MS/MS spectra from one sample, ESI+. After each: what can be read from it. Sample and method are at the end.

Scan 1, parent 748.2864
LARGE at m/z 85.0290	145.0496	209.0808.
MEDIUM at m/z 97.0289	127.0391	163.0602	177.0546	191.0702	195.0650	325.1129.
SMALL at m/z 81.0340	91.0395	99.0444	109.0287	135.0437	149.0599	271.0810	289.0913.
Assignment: Likely formula C29H46O21 ([M+NH4]+, ion C29H50NO21+). (p = 0.99). Retention 2.7 min.
Peaks: 85.0290 = C4H5O2+ | 91.0395 = C3H7O3+ | 97.0289 = C5H5O2+ | 109.0287 = C6H5O2+ | 127.0391 = C6H7O3+ | 145.0496 = C6H9O4+ | 149.0599 = C9H9O2+ | 163.0602 = C6H11O5+ | 177.0546 = C10H9O3+ | 191.0702 = C11H11O3+ | 195.0650 = C10H11O4+ | 209.0808 = C11H13O4+ | 325.1129 = C12H21O10+
Candidates for C29H46O21 [M+NH4]+, with the chance of each: COC(=O)C1=COC(OC2OC(COC3OC(CO)C(O)C(O)C3O)C(O)C(O)C2OC2OC(CO)C(O)C(O)C2O)C2C1C(O)CC2(C)O (in silico): 0.06 | COC(=O)C1=COC(OC2OC(COC3OC(COC4OC(CO)C(O)C(O)C4O)C(O)C(O)C3O)C(O)C(O)C2O)C2C1C(O)CC2(C)O (in silico): 0.04 | COC(=O)C1=COC(OC2OC(COC3OC(CO)C(O)C(O)C3OC3OC(CO)C(O)C(O)C3O)C(O)C(O)C2O)C2C1C(O)CC2(C)O (in silico): 0.03 | other: 0.87

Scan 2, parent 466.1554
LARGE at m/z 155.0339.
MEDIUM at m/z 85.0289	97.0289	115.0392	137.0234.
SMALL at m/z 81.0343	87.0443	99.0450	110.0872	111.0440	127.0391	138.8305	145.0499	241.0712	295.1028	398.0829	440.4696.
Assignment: Ion formula C18H28NO13+; adduct and structure open. (p = 1.00). Retention 2.3 min.
Peaks: 85.0289 = C4H5O2+ | 97.0289 = C5H5O2+ | 115.0392 = C5H7O3+ | 127.0391 = C6H7O3+ | 137.0234 = C7H5O3+ | 145.0499 = C6H9O4+ | 155.0339 = C7H7O4+

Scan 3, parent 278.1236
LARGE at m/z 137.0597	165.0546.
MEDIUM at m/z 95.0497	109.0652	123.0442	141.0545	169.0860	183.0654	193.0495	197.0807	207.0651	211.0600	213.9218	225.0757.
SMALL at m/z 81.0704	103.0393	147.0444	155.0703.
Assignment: Likely formula C11H16O7 ([M+NH4]+, ion C11H20NO7+). (p = 0.99). Retention 2.2 min.
Peaks: 81.0704 = C6H9+ loss of C5H11NO7 | 95.0497 = C6H7O+ loss of C5H13NO6 | 103.0393 = C4H7O3+ loss of C7H13NO4 | 109.0652 = C7H9O+ loss of C4H11NO6 | 123.0442 = C7H7O2+ loss of C4H13NO5 | 137.0597 = C8H9O2+ loss of C3H11NO5 | 141.0545 = C7H9O3+ loss of C4H11NO4 | 147.0444 = C9H7O2+ loss of C2H13NO5 | 155.0703 = C8H11O3+ loss of C3H9NO4 | 165.0546 = C9H9O3+ loss of C2H11NO4 | 169.0860 = C9H13O3+ loss of C2H7NO4 | 183.0654 = C9H11O4+ loss of C2H9NO3 | 193.0495 = C10H9O4+ loss of CH11NO3 | 197.0807 = C10H13O4+ loss of CH7NO3 | 207.0651 = C11H11O4+ loss of H9NO3 | 211.0600 = C10H11O5+ loss of CH9NO2 | 225.0757 = C11H13O5+ loss of 2 H2O + NH3

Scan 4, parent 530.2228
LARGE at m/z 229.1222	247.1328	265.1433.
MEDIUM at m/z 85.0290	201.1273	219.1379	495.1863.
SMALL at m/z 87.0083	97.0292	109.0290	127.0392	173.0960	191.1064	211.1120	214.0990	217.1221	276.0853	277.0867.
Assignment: Likely formula C24H32O12 ([M+NH4]+, ion C24H36NO12+). (p = 0.99). Retention 2.7 min.
Peaks: 85.0290 = C4H5O2+ | 97.0292 = C5H5O2+ | 109.0290 = C6H5O2+ | 127.0392 = C6H7O3+ | 173.0960 = C12H13O+ | 191.1064 = C12H15O2+ | 201.1273 = C14H17O+ | 211.1120 = C15H15O+ | 217.1221 = C14H17O2+ | 219.1379 = C14H19O2+ | 229.1222 = C15H17O2+ | 247.1328 = C15H19O3+ | 265.1433 = C15H21O4+ | 277.0867 = C18H13O3+ | 495.1863 = C24H31O11+ loss of H2O + NH3

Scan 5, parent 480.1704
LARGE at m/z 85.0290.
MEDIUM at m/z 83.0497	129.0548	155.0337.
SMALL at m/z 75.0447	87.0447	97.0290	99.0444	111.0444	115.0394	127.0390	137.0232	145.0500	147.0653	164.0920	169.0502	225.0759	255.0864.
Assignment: Likely formula C19H26O13 ([M+NH4]+, ion C19H30NO13+). Class: Organooxygen compounds. (p = 1.00). Retention 2.5 min.
Peaks: 75.0447 = C3H7O2+ | 83.0497 = C5H7O+ | 85.0290 = C4H5O2+ | 97.0290 = C5H5O2+ | 111.0444 = C6H7O2+ | 127.0390 = C6H7O3+ | 129.0548 = C6H9O3+ | 137.0232 = C7H5O3+ | 147.0653 = C6H11O4+ | 155.0337 = C7H7O4+

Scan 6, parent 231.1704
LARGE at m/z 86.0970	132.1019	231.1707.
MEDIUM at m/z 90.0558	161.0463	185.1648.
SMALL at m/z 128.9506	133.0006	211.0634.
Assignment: Likely formula C11H22N2O3 ([M+H]+, ion C11H23N2O3+). Class: Carboxylic acids and derivatives. (p = 0.98). Retention 1.7 min.
Peaks: 86.0970 = C5H12N+ loss of C6H11NO3 | 90.0558 = C3H8NO2+ loss of C8H15NO | 132.1019 = C6H14NO2+ loss of C5H9NO | 185.1648 = C10H21N2O+ loss of CH2O2 | 231.1707 = precursor
Candidates for C11H22N2O3 [M+H]+, with the chance of each: Valylleucine, CC(C)CC(NC(=O)C(N)C(C)C)C(=O)O: 0.25 | ValylIsoleucine, CCC(C)C(NC(=O)C(N)C(C)C)C(=O)O: 0.17 | other: 0.58

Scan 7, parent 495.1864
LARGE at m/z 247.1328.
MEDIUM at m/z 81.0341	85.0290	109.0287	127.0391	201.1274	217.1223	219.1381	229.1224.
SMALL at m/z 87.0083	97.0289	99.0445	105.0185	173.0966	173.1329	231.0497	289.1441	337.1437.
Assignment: Likely formula C24H30O11 ([M+H]+, ion C24H31O11+). (p = 0.87). Retention 2.6 min.
Peaks: 81.0341 = C5H5O+ | 85.0290 = C4H5O2+ | 97.0289 = C5H5O2+ | 99.0445 = C5H7O2+ | 105.0185 = C3H5O4+ | 109.0287 = C6H5O2+ | 127.0391 = C6H7O3+ | 173.1329 = C13H17+ | 201.1274 = C14H17O+ | 217.1223 = C14H17O2+ | 219.1381 = C14H19O2+ | 229.1224 = C15H17O2+ | 231.0497 = C9H11O7+ | 247.1328 = C15H19O3+ | 337.1437 = C21H21O4+ loss of C3H10O7

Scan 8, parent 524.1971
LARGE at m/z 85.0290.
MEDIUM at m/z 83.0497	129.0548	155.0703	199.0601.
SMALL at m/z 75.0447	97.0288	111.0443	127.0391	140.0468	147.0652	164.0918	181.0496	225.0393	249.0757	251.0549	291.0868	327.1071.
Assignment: Likely formula C21H30O14 ([M+NH4]+, ion C21H34NO14+). Class: Tannins. (p = 1.00). Retention 2.5 min.
Peaks: 75.0447 = C3H7O2+ | 83.0497 = C5H7O+ | 85.0290 = C4H5O2+ | 111.0443 = C6H7O2+ | 127.0391 = C6H7O3+ | 129.0548 = C6H9O3+ | 147.0652 = C6H11O4+ | 155.0703 = C8H11O3+ | 164.0918 = C6H14NO4+ | 181.0496 = C9H9O4+ | 199.0601 = C9H11O5+ | 225.0393 = C10H9O6+ | 251.0549 = C12H11O6+

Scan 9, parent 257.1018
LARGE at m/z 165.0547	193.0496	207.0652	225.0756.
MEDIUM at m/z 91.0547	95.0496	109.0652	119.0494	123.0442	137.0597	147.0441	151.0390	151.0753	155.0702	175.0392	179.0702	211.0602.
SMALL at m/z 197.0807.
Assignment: Likely formula C12H16O6 ([M+H]+, ion C12H17O6+). (p = 0.86). Retention 2.7 min.
Peaks: 91.0547 = C7H7+ loss of C5H10O6 | 95.0496 = C6H7O+ loss of C6H10O5 | 109.0652 = C7H9O+ loss of C5H8O5 | 119.0494 = C8H7O+ loss of C4H10O5 | 123.0442 = C7H7O2+ loss of C5H10O4 | 137.0597 = C8H9O2+ loss of C4H8O4 | 147.0441 = C9H7O2+ loss of C3H10O4 | 151.0390 = C8H7O3+ loss of C4H10O3 | 151.0753 = C9H11O2+ loss of C3H6O4 | 155.0702 = C8H11O3+ loss of C4H6O3 | 165.0547 = C9H9O3+ loss of C3H8O3 | 175.0392 = C10H7O3+ loss of C2H10O3 | 179.0702 = C10H11O3+ loss of C2H6O3 | 193.0496 = C10H9O4+ loss of C2H8O2 | 197.0807 = C10H13O4+ loss of C2H4O2 | 207.0652 = C11H11O4+ loss of CH6O2 | 211.0602 = C10H11O5+ loss of C2H6O | 225.0756 = C11H13O5+ loss of CH4O

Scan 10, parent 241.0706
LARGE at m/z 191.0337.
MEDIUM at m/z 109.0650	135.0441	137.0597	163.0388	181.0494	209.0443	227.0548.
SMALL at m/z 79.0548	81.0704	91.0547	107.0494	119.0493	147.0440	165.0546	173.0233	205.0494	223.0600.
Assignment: Likely formula C11H12O6 ([M+H]+, ion C11H13O6+). (p = 0.94). Retention 2.7 min.
Peaks: 79.0548 = C6H7+ loss of C5H6O6 | 81.0704 = C6H9+ loss of C5H4O6 | 91.0547 = C7H7+ loss of C4H6O6 | 107.0494 = C7H7O+ loss of C4H6O5 | 109.0650 = C7H9O+ loss of C4H4O5 | 119.0493 = C8H7O+ loss of C3H6O5 | 135.0441 = C8H7O2+ loss of C3H6O4 | 137.0597 = C8H9O2+ loss of C3H4O4 | 147.0440 = C9H7O2+ loss of C2H6O4 | 163.0388 = C9H7O3+ loss of C2H6O3 | 165.0546 = C9H9O3+ loss of C2H4O3 | 181.0494 = C9H9O4+ loss of C2H4O2 | 191.0337 = C10H7O4+ loss of CH6O2 | 205.0494 = C11H9O4+ loss of 2 H2O | 209.0443 = C10H9O5+ loss of CH4O | 223.0600 = C11H11O5+ loss of H2O | 227.0548 = C10H11O6+ loss of CH2

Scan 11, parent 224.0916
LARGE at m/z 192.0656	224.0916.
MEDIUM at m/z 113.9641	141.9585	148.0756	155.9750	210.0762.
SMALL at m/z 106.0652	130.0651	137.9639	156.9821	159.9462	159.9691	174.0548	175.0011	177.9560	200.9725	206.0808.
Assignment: Ion formula C11H14NO4+; adduct and structure open. (p = 1.00). Retention 2.2 min.
Peaks: 106.0652 = C7H8N+ loss of C4H6O4 | 130.0651 = C9H8N+ loss of C2H6O4 | 148.0756 = C9H10NO+ loss of C2H4O3 | 192.0656 = C10H10NO3+ loss of CH4O | 206.0808 = C11H12NO3+ loss of H2O | 210.0762 = C10H12NO4+ loss of CH2 | 224.0916 = precursor

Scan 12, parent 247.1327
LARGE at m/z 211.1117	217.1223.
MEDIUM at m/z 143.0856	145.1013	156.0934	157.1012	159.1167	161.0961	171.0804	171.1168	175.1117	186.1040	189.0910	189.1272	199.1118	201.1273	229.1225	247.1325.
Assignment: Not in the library, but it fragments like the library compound (CC1C(=O)OC2C1CCC1(C)C(=O)C(=O)C(O)C(C)C21) offset by -34.0055 = -H2O2. So [M+H]+ of C15H18O3. The link is tentative. Retention 2.7 min.
Peaks: 143.0856 = C11H11+ loss of C4H8O3 | 145.1013 = C11H13+ loss of C4H6O3 | 156.0934 = C12H12+• | 157.1012 = C12H13+ loss of C3H6O3 | 161.0961 = C11H13O+ loss of C4H6O2 | 171.0804 = C12H11O+ loss of C3H8O2 | 171.1168 = C13H15+ loss of C2H4O3 | 175.1117 = C12H15O+ loss of C3H4O2 | 189.0910 = C12H13O2+ loss of C3H6O | 189.1272 = C13H17O+ loss of C2H2O2 | 199.1118 = C14H15O+ loss of CH4O2 | 201.1273 = C14H17O+ loss of CH2O2 | 211.1117 = C15H15O+ loss of 2 H2O | 217.1223 = C14H17O2+ loss of CH2O | 229.1225 = C15H17O2+ loss of H2O | 247.1325 = precursor

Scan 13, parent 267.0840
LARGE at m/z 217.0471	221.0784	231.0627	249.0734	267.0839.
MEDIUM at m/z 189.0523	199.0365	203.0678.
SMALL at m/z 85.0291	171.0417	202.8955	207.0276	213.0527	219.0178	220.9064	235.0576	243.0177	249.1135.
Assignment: Ion formula C11H16NaO6+; adduct and structure open. Another ion of the same compound would help confirm this. (p = 0.95). Retention 2.4 min.
Peaks: 85.0291 = C4H5O2+ loss of C7H11NaO4 | 189.0523 = C9H10NaO3+ loss of C2H6O3 | 203.0678 = C10H12NaO3+ loss of CH2O2 + H2O | 221.0784 = C10H14NaO4+ loss of CH2O2 | 235.0576 = C10H12NaO5+ loss of CH4O | 249.0734 = C11H14NaO5+ loss of H2O | 267.0839 = precursor

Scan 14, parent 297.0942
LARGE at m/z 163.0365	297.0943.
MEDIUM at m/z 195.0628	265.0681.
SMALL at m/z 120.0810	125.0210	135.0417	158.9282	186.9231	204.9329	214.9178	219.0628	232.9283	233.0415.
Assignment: Likely formula C12H18O7 ([M+Na]+, ion C12H18NaO7+). (p = 0.99). Retention 2.7 min.
Peaks: 163.0365 = C7H8NaO3+ loss of C5H10O4 | 195.0628 = C8H12NaO4+ loss of C4H6O3 | 265.0681 = C11H14NaO6+ loss of CH4O | 297.0943 = precursor

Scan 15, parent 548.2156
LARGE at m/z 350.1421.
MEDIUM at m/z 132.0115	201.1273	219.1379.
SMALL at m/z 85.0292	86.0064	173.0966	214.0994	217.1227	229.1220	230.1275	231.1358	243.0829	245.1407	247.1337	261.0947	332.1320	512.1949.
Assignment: Not annotated. Retention 2.7 min.

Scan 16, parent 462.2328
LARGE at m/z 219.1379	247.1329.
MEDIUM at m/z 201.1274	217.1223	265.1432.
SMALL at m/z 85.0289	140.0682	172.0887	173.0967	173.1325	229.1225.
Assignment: Likely formula C21H32O10 ([M+NH4]+, ion C21H36NO10+). (p = 0.99). Retention 2.5 min.
Peaks: 201.1274 = C14H17O+ | 217.1223 = C14H17O2+ | 219.1379 = C14H19O2+ | 247.1329 = C15H19O3+ | 265.1432 = C15H21O4+ loss of C6H15NO6

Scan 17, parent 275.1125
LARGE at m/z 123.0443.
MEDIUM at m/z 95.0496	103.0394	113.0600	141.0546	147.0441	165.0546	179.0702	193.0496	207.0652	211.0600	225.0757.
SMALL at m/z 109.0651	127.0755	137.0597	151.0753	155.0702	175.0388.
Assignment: Likely formula C12H18O7 ([M+H]+, ion C12H19O7+). (p = 0.98). Retention 2.5 min.
Peaks: 95.0496 = C6H7O+ loss of C6H12O6 | 103.0394 = C4H7O3+ loss of C8H12O4 | 109.0651 = C7H9O+ loss of C5H10O6 | 113.0600 = C6H9O2+ loss of C6H10O5 | 123.0443 = C7H7O2+ loss of C5H12O5 | 127.0755 = C7H11O2+ loss of C5H8O5 | 137.0597 = C8H9O2+ loss of C4H10O5 | 141.0546 = C7H9O3+ loss of C5H10O4 | 147.0441 = C9H7O2+ loss of C3H12O5 | 151.0753 = C9H11O2+ loss of C3H8O5 | 155.0702 = C8H11O3+ loss of C4H8O4 | 165.0546 = C9H9O3+ loss of C3H10O4 | 175.0388 = C10H7O3+ loss of C2H12O4 | 179.0702 = C10H11O3+ loss of C2H8O4 | 193.0496 = C10H9O4+ loss of C2H10O3 | 207.0652 = C11H11O4+ loss of CH8O3 | 211.0600 = C10H11O5+ loss of C2H8O2 | 225.0757 = C11H13O5+ loss of CH6O2

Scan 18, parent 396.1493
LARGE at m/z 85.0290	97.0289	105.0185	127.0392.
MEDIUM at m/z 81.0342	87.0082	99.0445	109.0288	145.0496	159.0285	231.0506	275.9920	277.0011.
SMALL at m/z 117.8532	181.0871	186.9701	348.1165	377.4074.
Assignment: Likely formula C15H22O11 ([M+NH4]+, ion C15H26NO11+). (p = 0.97). Retention 2.8 min.
Peaks: 81.0342 = C5H5O+ | 85.0290 = C4H5O2+ | 87.0082 = C3H3O3+ | 97.0289 = C5H5O2+ | 99.0445 = C5H7O2+ | 105.0185 = C3H5O4+ | 109.0288 = C6H5O2+ | 127.0392 = C6H7O3+ | 145.0496 = C6H9O4+ | 159.0285 = C6H7O5+ | 181.0871 = C10H13O3+ | 231.0506 = C9H11O7+ loss of C6H15NO4

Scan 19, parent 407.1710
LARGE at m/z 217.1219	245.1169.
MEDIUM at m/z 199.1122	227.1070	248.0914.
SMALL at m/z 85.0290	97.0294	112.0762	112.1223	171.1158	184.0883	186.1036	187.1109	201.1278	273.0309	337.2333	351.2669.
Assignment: Ion formula C21H27O8+; adduct and structure open. (p = 0.95). Retention 2.6 min.
Peaks: 85.0290 = C4H5O2+ | 199.1122 = C14H15O+ | 201.1278 = C14H17O+ | 217.1219 = C14H17O2+ loss of C7H10O6 | 227.1070 = C15H15O2+ loss of C6H12O6 | 245.1169 = C15H17O3+ loss of C6H10O5

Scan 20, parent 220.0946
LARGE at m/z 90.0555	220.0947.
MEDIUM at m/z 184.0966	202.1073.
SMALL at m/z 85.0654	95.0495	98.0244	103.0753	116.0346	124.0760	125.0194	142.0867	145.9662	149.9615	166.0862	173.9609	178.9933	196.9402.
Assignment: Ion formula C10H15NNaO3+; adduct and structure open. Another ion of the same compound would help confirm this. (p = 0.96). Retention 1.8 min.
Peaks: 85.0654 = C5H9O+ loss of C5H6NNaO2 | 90.0555 = C3H8NO2+ loss of C7H7NaO | 95.0495 = C6H7O+ loss of C4H8NNaO2 | 98.0244 = C4H4NO2+ loss of C6H11NaO | 103.0753 = C5H11O2+ loss of C5H4NNaO | 116.0346 = C4H6NO3+ loss of C6H9Na | 124.0760 = C7H10NO+ loss of C3H5NaO2 | 142.0867 = C7H12NO2+ loss of C3H3NaO | 166.0862 = C9H12NO2+ loss of CH3NaO | 184.0966 = C9H14NO3+ loss of CHNa | 220.0947 = precursor

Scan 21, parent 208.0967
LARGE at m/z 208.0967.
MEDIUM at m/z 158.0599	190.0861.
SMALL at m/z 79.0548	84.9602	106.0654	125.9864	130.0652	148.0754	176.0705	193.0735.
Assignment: Ion formula C11H14NO3+; adduct and structure open. (p = 1.00). Retention 2.7 min.
Peaks: 130.0652 = C9H8N+ loss of C2H6O3 | 158.0599 = C10H8NO+ loss of CH6O2 | 176.0705 = C10H10NO2+ loss of CH4O | 190.0861 = C11H12NO2+ loss of H2O | 208.0967 = precursor

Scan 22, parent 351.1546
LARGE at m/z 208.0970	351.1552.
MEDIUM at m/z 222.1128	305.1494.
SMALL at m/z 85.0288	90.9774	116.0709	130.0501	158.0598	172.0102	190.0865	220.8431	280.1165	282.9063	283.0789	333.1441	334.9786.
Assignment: Tentative composition C17H23N2O6+. Class: Carboxylic acids and derivatives. (p = 0.65). Retention 2.5 min.
Peaks: 130.0501 = C5H8NO3+ | 158.0598 = C10H8NO+ loss of C7H15NO5 | 190.0865 = C11H12NO2+ loss of C6H11NO4 | 208.0970 = C11H14NO3+ loss of C6H9NO3 | 222.1128 = C12H16NO3+ loss of C5H7NO3 | 305.1494 = C16H21N2O4+ loss of CH2O2 | 351.1552 = precursor

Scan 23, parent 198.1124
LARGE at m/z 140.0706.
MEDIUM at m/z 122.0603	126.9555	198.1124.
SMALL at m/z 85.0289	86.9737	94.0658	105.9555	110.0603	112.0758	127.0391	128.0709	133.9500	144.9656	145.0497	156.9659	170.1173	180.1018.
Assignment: Ion formula C10H16NO3+; adduct and structure open. (p = 0.99). Retention 1.8 min.
Peaks: 85.0289 = C4H5O2+ loss of C6H11NO | 94.0658 = C6H8N+ loss of C4H8O3 | 122.0603 = C7H8NO+ loss of C3H8O2 | 128.0709 = C6H10NO2+ loss of C4H6O | 140.0706 = C7H10NO2+ loss of C3H6O | 198.1124 = precursor

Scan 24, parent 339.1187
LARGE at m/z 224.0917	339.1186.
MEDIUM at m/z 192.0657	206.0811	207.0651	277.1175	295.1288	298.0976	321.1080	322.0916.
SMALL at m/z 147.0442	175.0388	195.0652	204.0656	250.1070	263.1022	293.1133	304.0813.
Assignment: Ion formula C15H19N2O7+; adduct and structure open. Class: Carboxylic acids and derivatives. (p = 0.95). Retention 2.6 min.
Peaks: 147.0442 = C9H7O2+ loss of C6H12N2O5 | 175.0388 = C10H7O3+ loss of C5H12N2O4 | 192.0657 = C10H10NO3+ loss of C5H9NO4 | 195.0652 = C10H11O4+ loss of C5H8N2O3 | 204.0656 = C11H10NO3+ loss of C4H9NO4 | 206.0811 = C11H12NO3+ loss of C4H7NO4 | 207.0651 = C11H11O4+ loss of C4H8N2O3 | 224.0917 = C11H14NO4+ loss of C4H5NO3 | 250.1070 = C13H16NO4+ loss of C2H3NO3 | 293.1133 = C14H17N2O5+ loss of CH2O2 | 295.1288 = C14H19N2O5+ loss of CO2 | 304.0813 = C15H14NO6+ loss of H2O + NH3 | 321.1080 = C15H17N2O6+ loss of H2O | 339.1186 = precursor

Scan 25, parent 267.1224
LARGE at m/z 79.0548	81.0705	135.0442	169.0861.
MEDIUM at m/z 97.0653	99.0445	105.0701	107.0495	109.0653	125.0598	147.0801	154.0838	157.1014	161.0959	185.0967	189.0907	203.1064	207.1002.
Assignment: The ion is best explained as C14H19O5+. Retention 2.7 min.
Peaks: 79.0548 = C6H7+ loss of C8H12O5 | 81.0705 = C6H9+ loss of C8H10O5 | 97.0653 = C6H9O+ loss of C8H10O4 | 99.0445 = C5H7O2+ loss of C9H12O3 | 105.0701 = C8H9+ loss of C6H10O5 | 107.0495 = C7H7O+ loss of C7H12O4 | 109.0653 = C7H9O+ loss of C7H10O4 | 125.0598 = C7H9O2+ loss of C7H10O3 | 135.0442 = C8H7O2+ loss of C6H12O3 | 147.0801 = C10H11O+ loss of C4H8O4 | 157.1014 = C12H13+ loss of C2H6O5 | 161.0959 = C11H13O+ loss of C3H6O4 | 169.0861 = C9H13O3+ loss of C5H6O2 | 185.0967 = C13H13O+ loss of CH6O4 | 189.0907 = C12H13O2+ loss of C2H6O3 | 203.1064 = C13H15O2+ loss of CH2O2 + H2O

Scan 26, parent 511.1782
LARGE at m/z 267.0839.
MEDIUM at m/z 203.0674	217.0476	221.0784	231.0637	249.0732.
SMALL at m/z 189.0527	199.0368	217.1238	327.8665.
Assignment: Ion formula C22H32NaO12+; adduct and structure open. (p = 0.97). Retention 2.4 min.
Peaks: 199.0368 = C10H8NaO3+ | 203.0674 = C10H12NaO3+ | 217.0476 = C10H10NaO4+ | 221.0784 = C10H14NaO4+ | 231.0637 = C11H12NaO4+ | 249.0732 = C11H14NaO5+ | 267.0839 = C11H16NaO6+

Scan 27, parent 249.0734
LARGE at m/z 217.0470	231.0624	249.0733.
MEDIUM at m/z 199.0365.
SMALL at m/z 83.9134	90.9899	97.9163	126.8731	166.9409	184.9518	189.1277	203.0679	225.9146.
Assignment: Likely formula C11H14O5 ([M+Na]+, ion C11H14NaO5+). Class: Prenol lipids. (p = 0.97). Retention 2.4 min.
Peaks: 203.0679 = C10H12NaO3+ loss of CH2O2 | 217.0470 = C10H10NaO4+ loss of CH4O | 231.0624 = C11H12NaO4+ loss of H2O | 249.0733 = precursor
Candidates for C11H14O5 [M+Na]+, with the chance of each: Genipin, COC(=O)C1=COC(O)C2C(CO)=CCC12: 0.36 | other: 0.64

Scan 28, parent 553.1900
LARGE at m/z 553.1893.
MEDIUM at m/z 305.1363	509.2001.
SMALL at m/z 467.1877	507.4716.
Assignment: Ion formula C24H34NaO13+; adduct and structure open. (p = 0.97). Retention 2.6 min.
Peaks: 305.1363 = C15H22NaO5+ | 509.2001 = C23H34NaO11+ loss of CO2 | 553.1893 = precursor

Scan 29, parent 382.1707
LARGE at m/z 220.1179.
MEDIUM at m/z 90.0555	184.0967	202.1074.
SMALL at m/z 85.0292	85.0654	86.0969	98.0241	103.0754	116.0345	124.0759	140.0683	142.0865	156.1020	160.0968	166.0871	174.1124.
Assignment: Ion formula C15H28NO10+; adduct and structure open. Class: Fatty Acyls. (p = 1.00). Retention 1.7 min.
Peaks: 90.0555 = C3H8NO2+ | 116.0345 = C4H6NO3+ | 124.0759 = C7H10NO+ | 184.0967 = C9H14NO3+ loss of C6H14O7 | 202.1074 = C9H16NO4+ loss of C6H12O6 | 220.1179 = C9H18NO5+ loss of C6H10O5

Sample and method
Species: Stachytarpheta cayennensis
Mass spectrometer: Q Exactive
This injection: method: C18 reverse phase, positive mode, Q Exactive; material: plant; latitude and longitude as deposited: 21.63 N, 158.05 W; extract: methanol-water (4:1)
Data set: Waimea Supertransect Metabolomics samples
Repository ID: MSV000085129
